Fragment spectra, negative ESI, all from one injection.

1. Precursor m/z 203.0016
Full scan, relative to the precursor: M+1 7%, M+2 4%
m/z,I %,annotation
203.0016,43,C7H7O5S- (precursor)
123.0443,100,C7H7O2-
122.0365,14,
108.0208,6,
80.9643,3,
79.9565,19,
-> C7H7O5S-; most likely C7H8O5S as [M-H]-. No structure assigned. Likely class: Organic sulfuric acids and derivatives. Elutes at 20 s. CE 57.
Chance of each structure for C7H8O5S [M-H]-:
  26% 2-Methoxyphenol sulfate, COc1ccccc1OS(=O)(=O)O
  7% 3-Methoxyphenol sulfate, COc1cccc(OS(=O)(=O)O)c1
  67% other

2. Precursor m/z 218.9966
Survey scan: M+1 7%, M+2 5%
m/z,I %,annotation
218.9966,67,C7H7O6S- (precursor)
139.0393,100,C7H7O3-
137.0599,2,
124.0158,87,
123.0077,4,
80.9641,4,
79.9564,30,
-> C7H7O6S-; most likely C7H8O6S as [M-H]-. No structure assigned. Elutes at 20 s. CE 57.
Chance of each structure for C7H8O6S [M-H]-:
  15% (4-hydroxy-2-methoxyphenyl) hydrogen sulfate, COc1cc(O)ccc1OS(=O)(=O)O
  7% COc1cc(OS(=O)(=O)O)ccc1O (in silico)
  6% 2-methylpyrogallol sulfate, COc1c(O)cccc1OS(=O)(=O)O
  72% other

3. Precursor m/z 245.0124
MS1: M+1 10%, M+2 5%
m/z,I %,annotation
245.0120,45,C9H9O6S- (precursor)
165.0551,100,C9H9O3-
165.0191,22,C8H5O4-
163.0391,3,
150.0314,3,
137.0240,3,
125.0235,4,
123.0444,12,C7H7O2-
122.0364,5,
121.0285,4,
93.0338,5,C6H5O-
79.9563,2,
-> C9H9O6S-; most likely C9H10O6S as [M-H]-. No structure assigned. Elutes at 21 s. CE 57.
Chance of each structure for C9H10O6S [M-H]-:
  12% Paeonol sulfate, COc1ccc(C(C)=O)c(OS(=O)(=O)O)c1
  88% other

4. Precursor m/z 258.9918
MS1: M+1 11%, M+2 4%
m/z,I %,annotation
258.9910,44,C9H7O7S- (precursor)
179.0713,24,
179.0344,100,C9H7O4-
177.0555,6,
164.0467,4,
137.0596,3,
135.0444,29,C8H7O2-
134.0367,6,
107.0491,6,C7H7O-
79.9562,2,
-> C9H7O7S-; most likely C9H8O7S as [M-H]-. No structure assigned. Elutes at 21 s. CE 57.

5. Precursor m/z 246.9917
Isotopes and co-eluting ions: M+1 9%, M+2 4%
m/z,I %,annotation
246.9915,34,C8H7O7S- (precursor)
167.0721,4,
167.0344,100,C8H7O4-
165.0551,5,
152.0114,4,
125.0234,4,
124.0160,5,
123.0081,3,
119.0493,2,
111.0079,3,
108.0209,5,
95.0132,2,
79.9565,3,
-> C8H7O7S-; most likely C8H8O7S as [M-H]-. No structure assigned. Elutes at 22 s. CE 57.
Chance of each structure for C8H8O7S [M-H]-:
  12% COC(=O)c1ccc(O)c(OS(=O)(=O)O)c1 (in silico)
  9% COC(=O)c1ccc(OS(=O)(=O)O)c(O)c1 (in silico)
  79% other

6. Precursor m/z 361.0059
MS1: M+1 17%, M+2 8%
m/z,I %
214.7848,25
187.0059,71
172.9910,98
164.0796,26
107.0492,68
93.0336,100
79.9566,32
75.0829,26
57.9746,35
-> No confident match or formula. Elutes at 24 s. CE 57.

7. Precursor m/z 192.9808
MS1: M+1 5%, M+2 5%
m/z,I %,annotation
192.9807,24,C5H5O6S- (precursor)
113.0236,100,C5H5O3-
111.0080,4,C5H3O3-
85.0288,3,
80.9643,12,HO3S-
79.9564,2,
57.0335,3,
-> Tentative composition C5H5O6S-. Elutes at 26 s. CE 57.

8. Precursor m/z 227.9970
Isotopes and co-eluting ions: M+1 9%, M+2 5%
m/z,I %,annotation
227.9971,70,C8H6NO5S- (precursor)
148.0397,100,C8H6NO2-
147.0317,2,
146.0243,6,
131.0372,8,
130.0290,3,
120.0447,7,C7H6NO-
92.0496,10,C6H6N-
80.9640,2,
79.9565,34,
-> C8H6NO5S-; most likely C8H7NO5S as [M-H]-. No structure assigned. Elutes at 26 s. CE 57.

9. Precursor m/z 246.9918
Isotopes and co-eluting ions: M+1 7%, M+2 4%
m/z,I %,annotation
246.9915,41,C8H7O7S- (precursor)
167.0695,14,
167.0344,100,C8H7O4-
139.0394,4,C7H7O3-
137.0236,3,
123.0443,42,C7H7O2-
122.0365,7,
109.0286,5,
108.0210,3,
93.0335,4,
79.9565,7,
-> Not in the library, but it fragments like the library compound (O=C(O)CCc1cc(O)cc(OS(=O)(=O)O)c1) offset by -14.0157 = -CH2. Likely C8H8O7S, observed as [M-H]-. The link is tentative. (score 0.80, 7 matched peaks). Elutes at 27 s. CE 57.

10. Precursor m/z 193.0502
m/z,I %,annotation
193.0502,100,C10H9O4- (precursor)
149.0600,9,C9H9O2-
131.0494,9,C9H7O-
121.0647,4,C8H9O-
121.0286,2,C7H5O2-
113.0236,53,C5H5O3-
111.0079,2,
95.0491,3,C6H7O-
95.0129,2,
93.0337,8,C6H5O-
80.9642,6,
79.9564,6,
69.0334,3,C4H5O-
67.0180,12,C4H3O-
-> The ion is C10H9O4-. Possibly formed in the source. Elutes at 27 s. CE 57.

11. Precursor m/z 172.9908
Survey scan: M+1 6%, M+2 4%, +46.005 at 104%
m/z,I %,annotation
172.9908,35,C6H5O4S- (precursor)
93.0337,100,C6H5O-
79.9564,12,
59.0129,3,
-> The ion is C6H5O4S-. Elutes at 28 s. CE 57.

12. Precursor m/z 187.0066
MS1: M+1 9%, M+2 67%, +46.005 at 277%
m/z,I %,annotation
187.0066,63,C7H7O4S- (precursor)
141.1276,4,
123.0449,3,
107.0494,100,C7H7O-
106.0417,3,
99.0264,2,
80.9641,5,HO3S-
79.9564,30,
59.0127,3,
-> The ion is C7H7O4S-. Likely class: Organic sulfuric acids and derivatives. Elutes at 28 s. CE 57.

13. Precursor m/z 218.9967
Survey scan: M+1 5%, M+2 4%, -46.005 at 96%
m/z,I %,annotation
218.9966,69,C7H7O6S- (precursor)
139.0709,2,
139.0393,100,C7H7O3-
138.0313,10,
137.0238,20,C7H5O3-
124.0158,37,
123.0079,5,
121.0292,2,
109.0285,6,C6H5O2-
93.0336,5,
80.9642,12,HO3S-
79.9565,22,
-> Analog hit: p-Cresol sulfate | Cc1ccc(OS(=O)(=O)O)cc1 | [M-H]- | delta +31.9898 | +O2. Formula C7H8O6S, [M-H]-. Probably two more oxygens; the site is not known. The link is tentative. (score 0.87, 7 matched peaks). Elutes at 28 s. CE 57.

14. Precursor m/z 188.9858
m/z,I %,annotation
188.9859,27,C6H5O5S- (precursor)
115.0392,2,
109.0480,88,
109.0288,100,C6H5O2-
108.0450,7,
108.0398,5,
108.0209,9,
100.9527,3,
91.0181,2,
80.9559,11,
79.9565,95,
-> C6H5O5S-; most likely C6H6O5S as [M-H]-. No structure assigned. Elutes at 28 s. CE 57.
Chance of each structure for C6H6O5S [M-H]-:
  17% Dobesilic acid, O=S(=O)(O)c1cc(O)ccc1O
  17% Quinol sulfate, O=S(=O)(O)Oc1ccc(O)cc1
  6% Pyrocatechol sulfate, O=S(=O)(O)Oc1ccccc1O
  60% other

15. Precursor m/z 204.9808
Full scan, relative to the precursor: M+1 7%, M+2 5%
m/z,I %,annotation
204.9809,64,C6H5O6S- (precursor)
125.0236,100,C6H5O3-
124.0162,4,
123.0079,15,
97.0286,7,C5H5O2-
95.0128,3,
83.0126,3,
80.9643,10,HO3S-
79.9564,12,
69.0336,10,C4H5O-
-> Tentative composition C6H5O6S-. Elutes at 29 s. CE 57.

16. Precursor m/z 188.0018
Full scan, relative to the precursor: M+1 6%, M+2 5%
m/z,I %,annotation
188.0017,34,C6H6NO4S- (precursor)
126.0998,5,
108.0446,100,C6H6NO-
107.0367,3,
79.9565,5,
-> The ion is C6H6NO4S-. Elutes at 32 s. CE 57.

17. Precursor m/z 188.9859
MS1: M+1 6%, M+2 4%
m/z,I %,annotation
188.9859,100,C6H5O5S- (precursor)
123.0074,3,
109.0286,93,C6H5O2-
108.0208,53,
95.0130,4,
85.0284,4,
80.9643,34,HO3S-
79.9564,27,
59.0126,3,
57.0325,2,
-> The ion is C6H5O5S-. Likely class: Benzene and substituted derivatives. Elutes at 32 s. CE 57.

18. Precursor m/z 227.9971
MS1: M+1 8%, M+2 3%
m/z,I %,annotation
227.9971,69,C8H6NO5S- (precursor)
148.0750,2,
148.0397,100,C8H6NO2-
147.0320,4,
120.0446,31,C7H6NO-
96.9593,25,HO4S-
92.0494,3,
80.9643,21,HO3S-
79.9565,7,
-> C8H6NO5S-; most likely C8H7NO5S as [M-H]-. No structure assigned. Elutes at 33 s. CE 57.
Chance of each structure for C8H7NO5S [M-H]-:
  24% (2-oxo-1,3-dihydroindol-5-yl) hydrogen sulfate, O=C1Cc2cc(OS(=O)(=O)O)ccc2N1
  6% (5-hydroxy-1H-indol-6-yl) hydrogen sulfate, O=S(=O)(O)Oc1cc2[nH]ccc2cc1O
  5% 5,6-dihydroxyindole-1-sulfonic acid, O=S(=O)(O)n1ccc2cc(O)c(O)cc21
  65% other

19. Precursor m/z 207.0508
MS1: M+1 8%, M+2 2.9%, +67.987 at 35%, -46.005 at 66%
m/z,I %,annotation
163.0759,26,
161.0449,100,C6H9O5-
133.0504,8,C5H9O4-
127.0139,11,
87.0505,8,
79.9563,26,
73.0284,87,C3H5O2-
71.0491,15,C4H7O-
71.0127,9,C3H3O2-
62.0110,7,
59.0128,9,C2H3O2-
-> The ion is C7H11O7-. Elutes at 34 s. CE 57.

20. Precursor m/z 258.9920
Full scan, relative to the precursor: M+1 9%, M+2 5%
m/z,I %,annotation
258.9917,39,C9H7O7S- (precursor)
179.0344,94,C9H7O4-
135.0444,100,C8H7O2-
134.0367,17,
107.0490,3,
96.9594,6,HO4S-
89.0388,3,
79.9563,2,
-> C9H7O7S-; most likely C9H8O7S as [M-H]-. No structure assigned. Elutes at 34 s. CE 57.
Chance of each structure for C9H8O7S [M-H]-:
  12% caffeic acid 3-sulfate, O=C(O)C=Cc1ccc(O)c(OS(=O)(=O)O)c1
  11% Caffeic acid 4-O-sulfate, O=C(O)C=Cc1ccc(OS(=O)(=O)O)c(O)c1
  77% other

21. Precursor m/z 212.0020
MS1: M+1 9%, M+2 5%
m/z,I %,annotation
212.0019,78,C8H6NO4S- (precursor)
149.1003,2,
132.0449,25,C8H6NO-
92.0497,4,
91.0913,2,
80.9643,39,HO3S-
79.9565,100,
64.9693,4,
63.9616,4,
-> The ion is C8H6NO4S-. Elutes at 34 s. CE 57.

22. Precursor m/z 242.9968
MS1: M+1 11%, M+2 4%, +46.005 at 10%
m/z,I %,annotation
242.9967,58,C9H7O6S- (precursor)
199.1335,4,
163.0394,100,C9H7O3-
119.0494,80,C8H7O-
104.9325,2,
93.0330,4,
91.0540,3,
-> C9H7O6S-; most likely C9H8O6S as [M-H]-. No structure assigned. Elutes at 35 s. CE 57.
Chance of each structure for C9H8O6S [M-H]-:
  19% 4-Hydroxycinnamic acid sulfate, O=C(O)C=Cc1ccc(OS(=O)(=O)O)cc1
  8% 3-(2-sulfooxyphenyl)prop-2-enoic acid, O=C(O)C=Cc1ccccc1OS(=O)(=O)O
  3% 3-Hydroxycinnamate sulfate, O=C(O)C=Cc1cccc(OS(=O)(=O)O)c1
  70% other

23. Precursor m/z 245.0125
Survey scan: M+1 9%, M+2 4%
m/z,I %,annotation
245.0125,100,C9H9O6S- (precursor)
165.0550,41,C9H9O3-
163.0386,1,
121.0650,37,C8H9O-
121.0288,6,
119.0494,34,C8H7O-
108.0212,1,
107.0492,1,
106.0417,2,
93.0337,1,
92.0259,1,
79.9564,11,
-> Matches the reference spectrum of 3-(3-Hydroxyphenyl)propionic acid sulfate. Formula C9H10O6S, ion [M-H]-, structure O=C(O)CCc1cccc(OS(=O)(=O)O)c1. Isomers are not excluded. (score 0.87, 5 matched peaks). Elutes at 36 s. CE 57.

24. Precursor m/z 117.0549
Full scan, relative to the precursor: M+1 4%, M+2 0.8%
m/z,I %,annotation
117.0550,64,C5H9O3- (precursor)
99.9249,70,
99.0439,5,C5H7O2-
96.8643,5,
87.0438,4,C4H7O2-
73.0285,11,C3H5O2-
71.0494,100,C4H7O-
65.9565,4,
59.0127,16,C2H3O2-
-> The ion is C5H9O3-. Elutes at 36 s. CE 57.

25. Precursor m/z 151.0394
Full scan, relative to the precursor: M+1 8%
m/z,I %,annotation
151.0395,10,C8H7O3- (precursor)
136.0159,36,
108.0209,3,
107.0494,9,C7H7O-
93.0337,100,C6H5O-
-> C8H7O3-; most likely C8H8O3 as [M-H]-. No structure assigned. Elutes at 36 s. CE 57.
Chance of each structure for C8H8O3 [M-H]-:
  11% Phenoxyacetic acid, O=C(O)COc1ccccc1
  89% other

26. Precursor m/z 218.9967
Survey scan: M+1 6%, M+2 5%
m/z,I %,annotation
218.9966,100,C7H7O6S- (precursor)
203.9731,1,
173.0450,2,
139.0393,48,C7H7O3-
137.0236,3,C7H5O3-
124.0157,71,
123.0079,52,
95.0129,4,C5H3O2-
93.0337,5,C6H5O-
80.9642,36,HO3S-
79.9564,59,
-> C7H7O6S-; most likely C7H8O6S as [M-H]-. No structure assigned. Elutes at 37 s. CE 57.
Chance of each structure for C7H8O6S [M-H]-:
  14% (4-hydroxy-2-methoxyphenyl) hydrogen sulfate, COc1cc(O)ccc1OS(=O)(=O)O
  9% COc1cc(OS(=O)(=O)O)ccc1O (in silico)
  77% other

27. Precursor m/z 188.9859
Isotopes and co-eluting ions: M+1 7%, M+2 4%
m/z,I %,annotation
188.9858,91,C6H5O5S- (precursor)
123.0080,4,
109.0496,2,
109.0286,100,C6H5O2-
108.0209,48,
100.9524,2,
95.0128,4,C5H3O2-
85.0283,4,C4H5O2-
80.9643,30,HO3S-
79.9564,24,
59.0128,3,
-> The ion is C6H5O5S-. Likely class: Benzene and substituted derivatives. Elutes at 37 s. CE 57.

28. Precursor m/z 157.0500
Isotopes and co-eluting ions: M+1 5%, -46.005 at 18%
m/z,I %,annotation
157.0497,17,C7H9O4- (precursor)
142.0265,100,
113.0599,7,C6H9O2-
-> Tentative composition C7H9O4-. Elutes at 37 s. CE 57.

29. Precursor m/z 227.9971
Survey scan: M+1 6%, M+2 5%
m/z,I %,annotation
227.9970,77,C8H6NO5S- (precursor)
148.0396,100,C8H6NO2-
148.0059,2,
147.0317,5,
146.0242,3,
120.0445,17,C7H6NO-
96.9592,16,HO4S-
92.0495,4,C6H6N-
80.9643,17,HO3S-
79.9565,18,
-> C8H6NO5S-; most likely C8H7NO5S as [M-H]-. No structure assigned. Elutes at 37 s. CE 57.
Chance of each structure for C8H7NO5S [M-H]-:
  24% (2-oxo-1,3-dihydroindol-5-yl) hydrogen sulfate, O=C1Cc2cc(OS(=O)(=O)O)ccc2N1
  6% (5-hydroxy-1H-indol-6-yl) hydrogen sulfate, O=S(=O)(O)Oc1cc2[nH]ccc2cc1O
  5% 5,6-dihydroxyindole-1-sulfonic acid, O=S(=O)(O)n1ccc2cc(O)c(O)cc21
  65% other

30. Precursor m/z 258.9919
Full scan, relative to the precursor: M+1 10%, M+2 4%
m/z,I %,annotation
258.9918,44,C9H7O7S- (precursor)
179.0344,81,C9H7O4-
135.0444,100,C8H7O2-
134.0366,16,
117.0334,2,
107.0492,2,
96.9589,6,HO4S-
89.0387,3,
-> C9H7O7S-; most likely C9H8O7S as [M-H]-. No structure assigned. Likely class: Cinnamic acids and derivatives. Elutes at 38 s. CE 57.
Chance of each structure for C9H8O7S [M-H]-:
  12% caffeic acid 3-sulfate, O=C(O)C=Cc1ccc(O)c(OS(=O)(=O)O)c1
  11% Caffeic acid 4-O-sulfate, O=C(O)C=Cc1ccc(OS(=O)(=O)O)c(O)c1
  77% other

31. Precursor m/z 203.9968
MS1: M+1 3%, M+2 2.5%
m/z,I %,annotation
203.9968,51,C6H6NO5S- (precursor)
158.0602,6,
142.0647,2,
130.0648,3,
124.0396,100,C6H6NO2-
122.0237,2,
116.0494,4,
96.9594,8,HO4S-
96.0445,11,C5H6NO-
94.0288,5,C5H4NO-
79.9564,4,
72.9921,2,
-> C6H6NO5S-; most likely C6H7NO5S as [M-H]-. No structure assigned. Elutes at 38 s. CE 57.

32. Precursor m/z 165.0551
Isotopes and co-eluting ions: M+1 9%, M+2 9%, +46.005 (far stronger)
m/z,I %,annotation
165.0553,14,C9H9O3- (precursor)
150.0316,100,
147.0449,5,C9H7O2-
122.0365,15,
121.0654,5,C8H9O-
121.0287,18,C7H5O2-
119.0493,4,C8H7O-
108.0210,4,
-> The ion is C9H9O3-. Elutes at 39 s. CE 57.

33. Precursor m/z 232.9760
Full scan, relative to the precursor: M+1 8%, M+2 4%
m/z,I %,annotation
232.9755,46,C7H5O7S- (precursor)
188.9857,4,C6H5O5S-
153.0553,4,
153.0390,3,
153.0186,100,C7H5O4-
109.0487,3,
109.0286,94,C6H5O2-
108.0208,20,
96.9594,9,HO4S-
91.0178,3,
81.0336,2,
79.9564,3,
-> The ion is C7H5O7S-. Elutes at 39 s. CE 57.

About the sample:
Mass spectrometer: Thermo Q Exactive HF hybrid Orbitrap
Run details: medium: Brain Heart Infusion; material: bacterial growth medium; run type: medium control; chromatography: HILIC; ACQUITY UPLC BEH Amide (150 x 2.1mm,1.7um)
Study: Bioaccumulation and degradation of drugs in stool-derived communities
